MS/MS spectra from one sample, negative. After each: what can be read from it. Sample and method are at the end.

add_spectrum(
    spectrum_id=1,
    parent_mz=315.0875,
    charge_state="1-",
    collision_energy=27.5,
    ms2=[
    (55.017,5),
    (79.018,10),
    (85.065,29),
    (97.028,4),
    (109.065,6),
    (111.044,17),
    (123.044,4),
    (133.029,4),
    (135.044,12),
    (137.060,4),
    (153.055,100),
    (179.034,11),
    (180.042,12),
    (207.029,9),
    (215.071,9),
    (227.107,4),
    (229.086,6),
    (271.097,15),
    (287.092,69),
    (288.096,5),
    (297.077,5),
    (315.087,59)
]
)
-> The ion is C17H15O6-. Likely class: Flavonoids. (p = 1.00).
Annotated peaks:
  315.087 precursor
  297.077 C17H13O5- (loss of H2O)
  287.092 C16H15O5- (loss of CO)
  271.097 C16H15O4- (loss of CO2)
  229.086 C14H13O3- (loss of C3H2O3)
  215.071 C13H11O3- (loss of C4H4O3)
  207.029 C10H7O5- (loss of C7H8O)
  179.034 C9H7O4- (loss of C8H8O2)
  153.055 C8H9O3- (loss of C9H6O3)
  137.060 C8H9O2- (loss of C9H6O4)

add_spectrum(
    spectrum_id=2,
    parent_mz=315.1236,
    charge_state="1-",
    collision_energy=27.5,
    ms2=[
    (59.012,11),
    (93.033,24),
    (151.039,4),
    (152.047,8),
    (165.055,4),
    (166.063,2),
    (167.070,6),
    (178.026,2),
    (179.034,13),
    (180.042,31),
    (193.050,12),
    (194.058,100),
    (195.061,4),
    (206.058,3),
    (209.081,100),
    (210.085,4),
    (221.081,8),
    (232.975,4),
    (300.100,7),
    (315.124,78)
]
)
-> Ion C18H19O5-, likely [M-H]- of C18H20O5; structure open. (p = 0.98).
Annotated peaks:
  315.124 precursor
  221.081 C12H13O4- (loss of C6H6O)
  209.081 C11H13O4- (loss of C7H6O)
  194.058 C10H10O4-•
  180.042 C9H8O4-•
  179.034 C9H7O4- (loss of C9H12O)
Ranked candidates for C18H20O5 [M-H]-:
  20% 4,2',6'-Trihydroxy-4'-methoxy-3',5'-dimethyldihydrochalcone, COc1c(C)c(O)c(C(=O)CCc2ccc(O)cc2)c(O)c1C
  4% 3-(4-hydroxyphenyl)-1-(2,4,6-trimethoxyphenyl)propan-1-one, COc1cc(OC)c(C(=O)CCc2ccc(O)cc2)c(OC)c1
  76% not listed

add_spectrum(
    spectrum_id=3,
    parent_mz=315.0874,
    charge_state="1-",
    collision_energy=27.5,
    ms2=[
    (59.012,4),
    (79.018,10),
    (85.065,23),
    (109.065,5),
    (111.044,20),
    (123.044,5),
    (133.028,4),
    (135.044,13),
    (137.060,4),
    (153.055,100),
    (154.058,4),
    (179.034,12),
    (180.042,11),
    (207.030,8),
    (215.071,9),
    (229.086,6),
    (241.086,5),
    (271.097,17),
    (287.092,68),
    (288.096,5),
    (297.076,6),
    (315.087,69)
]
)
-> The ion is C17H15O6-. Likely class: Flavonoids. (p = 1.00).
Annotated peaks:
  315.087 precursor
  297.076 C17H13O5- (loss of H2O)
  287.092 C16H15O5- (loss of CO)
  271.097 C16H15O4- (loss of CO2)
  229.086 C14H13O3- (loss of C3H2O3)
  215.071 C13H11O3- (loss of C4H4O3)
  207.030 C10H7O5- (loss of C7H8O)
  179.034 C9H7O4- (loss of C8H8O2)
  153.055 C8H9O3- (loss of C9H6O3)

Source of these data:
Species named by the depositors: Cheniella glauca
Acquired on: Q Exactive
Data set: Reference metabolome of Cheniella glauca, several tissues, redundant spectra removed
